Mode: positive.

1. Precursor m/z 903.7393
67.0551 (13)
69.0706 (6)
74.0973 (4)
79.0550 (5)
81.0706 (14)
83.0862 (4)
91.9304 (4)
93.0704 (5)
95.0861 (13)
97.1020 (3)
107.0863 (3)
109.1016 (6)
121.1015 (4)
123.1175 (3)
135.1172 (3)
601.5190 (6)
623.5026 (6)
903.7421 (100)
Ion C57H100NaO6+, likely [M+Na]+ of C57H100O6; structure open. RT = 16.2 min.
Assigned peaks: 903.7421: C57H100NaO6+ precursor; 135.1172: C10H15+; 123.1175: C9H15+; 121.1015: C9H13+; 109.1016: C8H13+; 107.0863: C8H11+; 97.1020: C7H13+; 95.0861: C7H11+; 93.0704: C7H9+; 83.0862: C6H11+; 81.0706: C6H9+; 79.0550: C6H7+; 69.0706: C5H9+; 67.0551: C5H7+

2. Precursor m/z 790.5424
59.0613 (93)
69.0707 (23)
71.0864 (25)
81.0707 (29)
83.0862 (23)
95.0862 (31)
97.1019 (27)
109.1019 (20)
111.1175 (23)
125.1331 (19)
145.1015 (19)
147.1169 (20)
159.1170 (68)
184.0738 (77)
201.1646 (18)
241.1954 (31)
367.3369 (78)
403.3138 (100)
Level 4: C45H77NO8P+. RT = 15.9 min.
Assigned peaks: 367.3369: C27H43+; 241.1954: C18H25+; 201.1646: C15H21+; 184.0738: C5H15NO4P+; 159.1170: C12H15+; 147.1169: C11H15+; 145.1015: C11H13+; 125.1331: C9H17+; 111.1175: C8H15+; 109.1019: C8H13+; 97.1019: C7H13+; 95.0862: C7H11+; 83.0862: C6H11+; 81.0707: C6H9+; 71.0864: C5H11+; 69.0707: C5H9+

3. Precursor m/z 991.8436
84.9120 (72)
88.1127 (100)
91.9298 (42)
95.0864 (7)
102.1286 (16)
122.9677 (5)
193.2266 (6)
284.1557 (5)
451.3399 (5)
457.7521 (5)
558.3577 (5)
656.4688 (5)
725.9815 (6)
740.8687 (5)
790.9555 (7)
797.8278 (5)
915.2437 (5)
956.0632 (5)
Composition C63H111N2O6+; not identified further. This ion alone may not settle the call. RT = 16.3 min.
Assigned peaks: 797.8278: C54H105N2O+; 451.3399: C34H43+; 102.1286: C6H16N+; 95.0864: C7H11+; 88.1127: C5H14N+

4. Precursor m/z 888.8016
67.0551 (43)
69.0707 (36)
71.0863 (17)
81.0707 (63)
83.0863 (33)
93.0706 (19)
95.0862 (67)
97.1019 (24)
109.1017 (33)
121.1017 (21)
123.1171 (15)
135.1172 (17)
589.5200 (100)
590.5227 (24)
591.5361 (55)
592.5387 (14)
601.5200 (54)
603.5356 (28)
Composition C56H106NO6+; not identified further. Likely class: Glycerolipids. RT = 16.6 min.
Assigned peaks: 603.5356: C39H71O4+; 601.5200: C39H69O4+; 591.5361: C38H71O4+; 589.5200: C38H69O4+; 135.1172: C10H15+; 123.1171: C9H15+; 121.1017: C9H13+; 109.1017: C8H13+; 97.1019: C7H13+; 95.0862: C7H11+; 93.0706: C7H9+; 83.0863: C6H11+; 81.0707: C6H9+; 71.0863: C5H11+; 69.0707: C5H9+; 67.0551: C5H7+

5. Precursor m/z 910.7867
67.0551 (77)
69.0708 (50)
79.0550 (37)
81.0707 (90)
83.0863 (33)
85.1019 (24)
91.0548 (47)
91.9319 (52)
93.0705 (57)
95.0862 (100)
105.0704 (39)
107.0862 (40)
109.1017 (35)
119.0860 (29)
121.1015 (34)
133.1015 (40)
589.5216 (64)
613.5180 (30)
Composition C58H104NO6+; not identified further. Likely class: Glycerolipids. RT = 16.1 min.
Assigned peaks: 613.5180: C40H69O4+; 589.5216: C38H69O4+; 133.1015: C10H13+; 121.1015: C9H13+; 119.0860: C9H11+; 109.1017: C8H13+; 107.0862: C8H11+; 105.0704: C8H9+; 95.0862: C7H11+; 93.0705: C7H9+; 91.0548: C7H7+; 85.1019: C6H13+; 83.0863: C6H11+; 81.0707: C6H9+; 79.0550: C6H7+; 69.0708: C5H9+; 67.0551: C5H7+

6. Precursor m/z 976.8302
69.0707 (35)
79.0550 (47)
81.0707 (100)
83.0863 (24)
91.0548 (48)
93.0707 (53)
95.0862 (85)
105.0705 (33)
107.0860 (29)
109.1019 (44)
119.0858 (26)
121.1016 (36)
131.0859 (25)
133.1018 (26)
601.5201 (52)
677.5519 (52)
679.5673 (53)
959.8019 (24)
Composition C63H110NO6+; not identified further. Likely class: Glycerolipids. RT = 16.3 min.
Assigned peaks: 679.5673: C45H75O4+; 677.5519: C45H73O4+; 601.5201: C39H69O4+; 133.1018: C10H13+; 131.0859: C10H11+; 121.1016: C9H13+; 119.0858: C9H11+; 109.1019: C8H13+; 107.0860: C8H11+; 105.0705: C8H9+; 95.0862: C7H11+; 93.0707: C7H9+; 91.0548: C7H7+; 83.0863: C6H11+; 81.0707: C6H9+; 79.0550: C6H7+; 69.0707: C5H9+

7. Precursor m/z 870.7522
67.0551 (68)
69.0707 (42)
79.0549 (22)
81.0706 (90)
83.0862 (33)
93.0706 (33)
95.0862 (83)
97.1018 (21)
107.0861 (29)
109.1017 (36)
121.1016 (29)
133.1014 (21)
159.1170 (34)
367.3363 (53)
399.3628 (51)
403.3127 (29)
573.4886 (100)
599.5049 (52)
Composition C55H100NO6+; not identified further. Likely class: Glycerolipids. RT = 15.8 min.
Assigned peaks: 599.5049: C39H67O4+; 573.4886: C37H65O4+; 399.3628: C28H47O+; 367.3363: C27H43+; 159.1170: C12H15+; 133.1014: C10H13+; 121.1016: C9H13+; 109.1017: C8H13+; 107.0861: C8H11+; 97.1018: C7H13+; 95.0862: C7H11+; 93.0706: C7H9+; 83.0862: C6H11+; 81.0706: C6H9+; 79.0549: C6H7+; 69.0707: C5H9+; 67.0551: C5H7+

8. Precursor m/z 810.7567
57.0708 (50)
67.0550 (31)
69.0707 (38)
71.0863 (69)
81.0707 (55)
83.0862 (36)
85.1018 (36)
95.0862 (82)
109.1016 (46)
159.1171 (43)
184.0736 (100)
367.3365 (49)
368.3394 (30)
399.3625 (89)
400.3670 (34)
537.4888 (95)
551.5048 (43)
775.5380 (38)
Formula only (level 4): ion C50H100NO6+; adduct uncertain. RT = 16.6 min.
Assigned peaks: 551.5048: C35H67O4+; 537.4888: C34H65O4+; 399.3625: C28H47O+; 367.3365: C27H43+; 159.1171: C12H15+; 109.1016: C8H13+; 95.0862: C7H11+; 85.1018: C6H13+; 83.0862: C6H11+; 81.0707: C6H9+; 71.0863: C5H11+; 69.0707: C5H9+; 67.0550: C5H7+; 57.0708: C4H9+

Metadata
Sample origin: Homo sapiens
Mass spectrometer: Q-Exactive
Preparation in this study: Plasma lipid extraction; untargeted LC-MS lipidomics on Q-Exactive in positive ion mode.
Material: plasma
Clinical group: normal control
Method: positive mode LC-MS, Q-Exactive
Dataset: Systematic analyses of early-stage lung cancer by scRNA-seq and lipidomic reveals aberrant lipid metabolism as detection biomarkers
